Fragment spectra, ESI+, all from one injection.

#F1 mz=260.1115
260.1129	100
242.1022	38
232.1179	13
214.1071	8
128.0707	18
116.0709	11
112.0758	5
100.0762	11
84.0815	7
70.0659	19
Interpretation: Ion formula C11H18NO6+; adduct and structure open. Class: Carboxylic acids and derivatives. Retention time: 547 s.
Ranked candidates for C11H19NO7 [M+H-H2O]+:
  O=C(CN1CCCC1C(=O)O)C(O)C(O)C(O)CO 0.34
  N-(1-Deoxy-1-fructosyl)proline, O=C(O)C1CCCN1CC1(O)OC(CO)C(O)C1O 0.08
  none of these 0.58

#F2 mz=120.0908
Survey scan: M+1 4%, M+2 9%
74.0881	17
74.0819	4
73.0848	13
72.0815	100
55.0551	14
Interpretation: Not annotated. Retention time: 548 s.

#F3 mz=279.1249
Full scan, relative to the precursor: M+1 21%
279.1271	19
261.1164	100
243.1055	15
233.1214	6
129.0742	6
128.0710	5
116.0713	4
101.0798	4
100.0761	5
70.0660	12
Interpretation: No annotation. Retention time: 552 s.

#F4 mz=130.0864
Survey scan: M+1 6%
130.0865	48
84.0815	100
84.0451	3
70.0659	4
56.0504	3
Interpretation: Ion formula C6H12NO2+; adduct and structure open. Possibly formed in the source. Retention time: 555 s.

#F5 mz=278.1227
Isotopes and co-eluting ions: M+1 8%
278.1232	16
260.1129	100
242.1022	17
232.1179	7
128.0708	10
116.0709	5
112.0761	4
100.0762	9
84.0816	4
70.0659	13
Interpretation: C11H20NO7+; most likely C11H19NO7 as [M+H]+. No structure assigned. Retention time: 556 s.
Ranked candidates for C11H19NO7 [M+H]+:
  N-(1-Deoxy-1-fructosyl)proline, O=C(O)C1CCCN1CC1(O)OC(CO)C(O)C1O 0.27
  O=C(O)C1CCCN1CC1(O)OCC(O)C(O)C1O 0.16
  O=C(OCC1OC(O)C(O)C(O)C1O)C1CCCN1 0.04
  O=CC(O)C(O)C(O)C(O)CN1CCCC1C(=O)O (in silico) 0.04
  none of these 0.49

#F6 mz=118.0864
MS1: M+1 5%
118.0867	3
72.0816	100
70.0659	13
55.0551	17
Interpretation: Ion formula C5H12NO2+; adduct and structure open. Class: Carboxylic acids and derivatives. Retention time: 557 s.

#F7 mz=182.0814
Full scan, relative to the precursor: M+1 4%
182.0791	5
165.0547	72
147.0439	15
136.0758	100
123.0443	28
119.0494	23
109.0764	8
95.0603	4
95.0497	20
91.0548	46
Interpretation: Neutral formula C9H11NO3 ([M+H]+); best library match Tyrosine, SMILES NC(Cc1ccc(O)cc1)C(=O)O. Compound class: Organic acids and derivatives > Carboxylic acids and derivatives. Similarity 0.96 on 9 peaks. Retention time: 572 s.

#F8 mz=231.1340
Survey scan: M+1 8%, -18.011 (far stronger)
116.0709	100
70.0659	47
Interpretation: Ion formula C10H19N2O4+; adduct and structure open. Class: Carboxylic acids and derivatives. Retention time: 580 s.

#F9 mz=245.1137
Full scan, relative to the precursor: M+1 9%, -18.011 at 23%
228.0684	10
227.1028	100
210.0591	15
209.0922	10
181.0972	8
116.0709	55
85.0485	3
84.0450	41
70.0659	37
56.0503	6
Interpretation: C10H17N2O5+; most likely C10H16N2O5 as [M+H]+. No structure assigned. Class: Carboxylic acids and derivatives. Retention time: 583 s.
Ranked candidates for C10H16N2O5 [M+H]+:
  Glu-Pro, NC(CCC(=O)O)C(=O)N1CCCC1C(=O)O 0.40
  none of these 0.60

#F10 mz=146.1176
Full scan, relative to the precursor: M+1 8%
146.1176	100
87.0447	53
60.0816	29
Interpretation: Ion formula C7H16NO2+; adduct and structure open. Retention time: 591 s.
Ranked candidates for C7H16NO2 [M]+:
  Deoxycarnitine, C[N+](C)(C)CCCC(=O)O 0.45
  Acetylcholine, CC(=O)OCC[N+](C)(C)C 0.16
  none of these 0.39

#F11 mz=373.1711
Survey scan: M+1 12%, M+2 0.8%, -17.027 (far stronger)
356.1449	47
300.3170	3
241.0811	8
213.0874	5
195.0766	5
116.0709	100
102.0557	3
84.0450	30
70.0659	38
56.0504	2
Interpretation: Ion formula C15H25N4O7+; adduct and structure open. This ion alone may not settle the call. Retention time: 599 s.

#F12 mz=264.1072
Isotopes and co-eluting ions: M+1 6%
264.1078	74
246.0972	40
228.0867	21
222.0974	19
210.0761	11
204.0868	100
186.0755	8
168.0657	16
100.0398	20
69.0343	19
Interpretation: Ion formula C10H18NO7+; adduct and structure open. Retention time: 610 s.

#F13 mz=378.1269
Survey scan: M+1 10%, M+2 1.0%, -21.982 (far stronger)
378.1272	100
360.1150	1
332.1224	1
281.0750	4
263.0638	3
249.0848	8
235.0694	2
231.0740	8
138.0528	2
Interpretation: C15H21N3NaO7+; most likely C15H21N3O7 as [M+Na]+. No structure assigned. Class: Carboxylic acids and derivatives. Retention time: 616 s.
Ranked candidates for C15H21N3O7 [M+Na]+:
  O=C(O)CCC(NC(=O)CCC1NC(=O)C2CCCN2C1=O)C(=O)O (in silico) 0.07
  O=C(O)CCC(NC(=O)C1CCCN1C(=O)C1CCC(=O)N1)C(=O)O (in silico) 0.04
  none of these 0.89

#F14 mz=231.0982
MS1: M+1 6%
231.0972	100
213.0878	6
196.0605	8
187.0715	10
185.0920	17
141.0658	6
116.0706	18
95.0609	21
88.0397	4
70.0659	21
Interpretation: Best ion formula, uncertain: C9H15N2O5+. Retention time: 616 s.

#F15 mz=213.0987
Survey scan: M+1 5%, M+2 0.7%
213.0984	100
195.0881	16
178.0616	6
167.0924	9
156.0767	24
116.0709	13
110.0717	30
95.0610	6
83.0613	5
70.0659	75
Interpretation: C8H13N4O3+; most likely C8H12N4O3 as [M+H]+. No structure assigned. Retention time: 637 s.
Ranked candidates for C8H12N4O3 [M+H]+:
  Histidylglycine, NC(Cc1c[nH]cn1)C(=O)NCC(=O)O 0.09
  Gly-his, NCC(=O)NC(Cc1cnc[nH]1)C(=O)O 0.07
  none of these 0.84

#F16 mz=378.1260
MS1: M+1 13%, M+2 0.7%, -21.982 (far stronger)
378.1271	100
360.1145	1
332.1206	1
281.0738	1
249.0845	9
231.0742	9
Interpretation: C15H21N3NaO7+; most likely C15H21N3O7 as [M+Na]+. No structure assigned. Class: Carboxylic acids and derivatives. Retention time: 639 s.
Ranked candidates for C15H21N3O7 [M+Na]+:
  O=C(O)CCC(NC(=O)CCC1NC(=O)C2CCCN2C1=O)C(=O)O (in silico) 0.07
  O=C(O)CCC(NC(=O)C1CCCN1C(=O)C1CCC(=O)N1)C(=O)O (in silico) 0.04
  none of these 0.89

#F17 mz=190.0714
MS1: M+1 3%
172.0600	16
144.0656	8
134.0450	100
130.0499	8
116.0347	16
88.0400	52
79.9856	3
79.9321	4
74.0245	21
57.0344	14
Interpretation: C7H12NO5+; most likely C7H11NO5 as [M+H]+. No structure assigned. Class: Carboxylic acids and derivatives. Retention time: 643 s.
Ranked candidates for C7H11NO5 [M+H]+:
  2-(propanoylamino)butanedioic acid, CCC(=O)NC(CC(=O)O)C(=O)O (in silico) 0.10
  none of these 0.90

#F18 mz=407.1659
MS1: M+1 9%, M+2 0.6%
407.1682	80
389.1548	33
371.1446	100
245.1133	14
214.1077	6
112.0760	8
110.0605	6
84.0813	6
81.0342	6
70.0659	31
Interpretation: C16H27N2O10+; most likely C16H26N2O10 as [M+H]+. No structure assigned. Class: Carboxylic acids and derivatives. Retention time: 651 s.
Ranked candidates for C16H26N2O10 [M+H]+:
  O=C(O)CCC(NC(=O)C1CCCN1CC(=O)C(O)C(O)C(O)CO)C(=O)O (in silico) 0.09
  O=C(O)CCC(NC(=O)C1CCCN1CC1(O)OC(CO)C(O)C1O)C(=O)O (in silico) 0.06
  C=CC(=CNC(=O)C(O)CC(NC1(CO)OCC(O)C(O)C1O)C(=O)O)CO 0.03
  none of these 0.82

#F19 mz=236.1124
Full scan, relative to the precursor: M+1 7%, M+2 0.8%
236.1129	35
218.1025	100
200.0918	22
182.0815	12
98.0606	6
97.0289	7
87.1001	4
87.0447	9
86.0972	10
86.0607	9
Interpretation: C9H18NO6+; most likely C9H17NO6 as [M+H]+. No structure assigned. Class: Carboxylic acids and derivatives. Retention time: 658 s.

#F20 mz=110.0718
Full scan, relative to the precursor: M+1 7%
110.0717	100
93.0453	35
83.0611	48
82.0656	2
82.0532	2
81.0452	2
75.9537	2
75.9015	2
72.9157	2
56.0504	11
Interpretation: C5H8N3+; most likely C5H7N3 as [M+H]+. No structure assigned. Retention time: 659 s.
Ranked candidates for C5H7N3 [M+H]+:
  2-(1H-imidazol-5-yl)ethenamine, NC=Cc1cnc[nH]1 0.07
  3,4-diaminopyridine, N=c1cc[nH]cc1N 0.04
  none of these 0.89

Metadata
Organism: Homo sapiens
MS platform: Thermo Q Exactive HF hybrid Orbitrap
Material: feces
Time: infancy
Clinical group: peanut allergic
Run details: chromatography: HILIC; SeQuant ZIC-pHILIC (150 x 2.1 mm,5um); allergic infant: Allergic infant
Dataset: Stool global metabolite levels in peanut allergy (Part 2)
Accession: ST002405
